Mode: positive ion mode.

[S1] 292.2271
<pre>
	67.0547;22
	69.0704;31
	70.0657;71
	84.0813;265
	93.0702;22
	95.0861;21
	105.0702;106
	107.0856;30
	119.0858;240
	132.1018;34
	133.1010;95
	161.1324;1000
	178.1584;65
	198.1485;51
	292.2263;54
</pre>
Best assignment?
The ion is C18H30NO2+. Retention 3.7 min.
Peak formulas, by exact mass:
  m/z 292.2263 C18H30NO2+ (precursor)
  m/z 198.1485 C11H20NO2+
  m/z 178.1584 C12H20N+
  m/z 161.1324 C12H17+
  m/z 133.1010 C10H13+
  m/z 119.0858 C9H11+
  m/z 105.0702 C8H9+
  m/z 84.0813 C5H10N+
  m/z 70.0657 C4H8N+

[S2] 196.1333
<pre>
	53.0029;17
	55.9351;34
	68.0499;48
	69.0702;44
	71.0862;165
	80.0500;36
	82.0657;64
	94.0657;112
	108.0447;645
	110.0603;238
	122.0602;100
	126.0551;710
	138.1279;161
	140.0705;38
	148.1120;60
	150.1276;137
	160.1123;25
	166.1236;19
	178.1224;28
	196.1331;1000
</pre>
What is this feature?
The ion is C11H18NO2+. Retention 3.7 min.
Peak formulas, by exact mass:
  m/z 196.1331 C11H18NO2+ (precursor)
  m/z 150.1276 C10H16N+
  m/z 148.1120 C10H14N+
  m/z 140.0705 C7H10NO2+
  m/z 138.1279 C9H16N+
  m/z 126.0551 C6H8NO2+
  m/z 122.0602 C7H8NO+
  m/z 110.0603 C6H8NO+
  m/z 108.0447 C6H6NO+
  m/z 94.0657 C6H8N+
  m/z 82.0657 C5H8N+
  m/z 80.0500 C5H6N+
  m/z 71.0862 C5H11+
  m/z 69.0702 C5H9+
  m/z 68.0499 C4H6N+

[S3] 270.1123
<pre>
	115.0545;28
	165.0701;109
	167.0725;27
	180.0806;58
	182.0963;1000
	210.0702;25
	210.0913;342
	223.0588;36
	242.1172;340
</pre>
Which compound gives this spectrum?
Likely formula C16H15NO3 ([M+H]+, ion C16H16NO3+). Retention 3.8 min.
Peak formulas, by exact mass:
  m/z 242.1172 C15H16NO2+
  m/z 210.0913 C14H12NO+
  m/z 182.0963 C13H12N+
  m/z 180.0806 C13H10N+
  m/z 165.0701 C13H9+

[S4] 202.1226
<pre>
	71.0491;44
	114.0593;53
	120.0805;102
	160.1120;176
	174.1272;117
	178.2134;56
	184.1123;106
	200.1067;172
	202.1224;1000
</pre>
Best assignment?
The ion is C13H16NO+. Retention 3.8 min.
Peak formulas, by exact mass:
  m/z 202.1224 C13H16NO+ (precursor)
  m/z 184.1123 C13H14N+
  m/z 174.1272 C12H16N+
  m/z 160.1120 C11H14N+
  m/z 120.0805 C8H10N+
  m/z 71.0491 C4H7O+

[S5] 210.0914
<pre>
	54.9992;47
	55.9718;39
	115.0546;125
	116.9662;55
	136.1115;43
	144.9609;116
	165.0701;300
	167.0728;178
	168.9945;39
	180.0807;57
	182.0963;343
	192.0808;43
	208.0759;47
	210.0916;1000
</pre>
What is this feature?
The ion is C14H12NO+. Retention 3.8 min.
Peak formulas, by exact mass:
  m/z 210.0916 C14H12NO+ (precursor)
  m/z 192.0808 C14H10N+
  m/z 182.0963 C13H12N+
  m/z 180.0807 C13H10N+
  m/z 167.0728 C12H9N+•
  m/z 165.0701 C13H9+
  m/z 115.0546 C9H7+

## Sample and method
Organisms in the study include: Botrytis cinerea, Bacillus subtilis
Acquired on: Q Exactive HF
Preparation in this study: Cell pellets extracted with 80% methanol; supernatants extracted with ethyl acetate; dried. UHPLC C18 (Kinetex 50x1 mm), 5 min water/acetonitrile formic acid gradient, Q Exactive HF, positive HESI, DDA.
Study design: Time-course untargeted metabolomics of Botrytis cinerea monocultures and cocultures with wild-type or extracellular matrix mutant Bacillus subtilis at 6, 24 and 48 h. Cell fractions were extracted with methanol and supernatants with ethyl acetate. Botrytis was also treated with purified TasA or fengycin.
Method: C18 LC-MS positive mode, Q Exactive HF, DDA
Dataset: Botrytis-Bacillus - Interaction
